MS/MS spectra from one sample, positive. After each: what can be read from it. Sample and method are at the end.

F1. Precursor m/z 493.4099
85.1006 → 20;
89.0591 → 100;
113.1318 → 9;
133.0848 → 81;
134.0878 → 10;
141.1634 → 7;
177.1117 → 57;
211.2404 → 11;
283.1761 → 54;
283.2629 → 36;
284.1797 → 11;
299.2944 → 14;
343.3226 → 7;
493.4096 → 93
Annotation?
Likely formula C27H56O7 ([M+H]+, ion C27H57O7+). Estimated probability 0.91. It comes off at 448 s.
Peaks: m/z 493.4096 precursor; m/z 299.2944 C19H39O2+; m/z 211.2404 C15H31+; m/z 141.1634 C10H21+; m/z 113.1318 C8H17+; m/z 85.1006 C6H13+
Possible structures for C27H56O7 [M+H]+ (probability): CCCCCCCCCCCCCCCOCCOCCOCCOCCOCCOCCO (0.45); none of these (0.55)

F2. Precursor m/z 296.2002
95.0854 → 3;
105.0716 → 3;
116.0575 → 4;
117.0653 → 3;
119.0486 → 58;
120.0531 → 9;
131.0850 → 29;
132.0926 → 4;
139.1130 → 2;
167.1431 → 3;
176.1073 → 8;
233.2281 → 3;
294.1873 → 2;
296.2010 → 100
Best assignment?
The ion is C20H26NO+. Estimated probability 0.91. It comes off at 349 s.
Peaks: m/z 296.2010 precursor; m/z 176.1073 C11H14NO+; m/z 167.1431 C11H19O+; m/z 131.0850 C10H11+; m/z 119.0486 C8H7O+; m/z 95.0854 C7H11+

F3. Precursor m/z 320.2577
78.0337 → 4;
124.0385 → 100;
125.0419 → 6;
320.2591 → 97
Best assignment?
The ion is C20H34NO2+. Estimated probability 0.97. It comes off at 490 s.
Peaks: m/z 320.2591 precursor; m/z 124.0385 C6H6NO2+

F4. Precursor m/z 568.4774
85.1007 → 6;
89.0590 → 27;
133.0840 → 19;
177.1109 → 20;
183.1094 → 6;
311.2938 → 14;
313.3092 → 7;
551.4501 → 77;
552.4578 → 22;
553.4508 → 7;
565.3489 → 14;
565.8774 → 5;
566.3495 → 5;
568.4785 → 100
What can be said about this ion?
The ion is C30H66NO8+. Another ion of the same compound would help confirm this. Estimated probability 0.91. It comes off at 465 s.
Peaks: m/z 568.4785 precursor; m/z 551.4501 C30H63O8+; m/z 311.2938 C20H39O2+; m/z 85.1007 C6H13+

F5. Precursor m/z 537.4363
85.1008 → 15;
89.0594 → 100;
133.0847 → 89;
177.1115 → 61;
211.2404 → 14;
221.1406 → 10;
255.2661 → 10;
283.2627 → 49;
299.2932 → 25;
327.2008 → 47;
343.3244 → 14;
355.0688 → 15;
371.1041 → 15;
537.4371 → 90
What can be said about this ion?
Likely formula C29H60O8 ([M+H]+, ion C29H61O8+). Estimated probability 0.94. It comes off at 447 s.
Peaks: m/z 537.4371 precursor; m/z 327.2008 C14H31O8+; m/z 299.2932 C19H39O2+; m/z 283.2627 C18H35O2+; m/z 255.2661 C17H35O+; m/z 211.2404 C15H31+; m/z 85.1008 C6H13+
Possible structures for C29H60O8 [M+H]+ (probability): CCCCCCCCCCCCCCCOCCOCCOCCOCCOCCOCCOCCO (0.37); CC(C)CCCC(C)CCCC(C)CCOCCOCCOCCOCCOCCOCCOCCO (0.03); none of these (0.60)
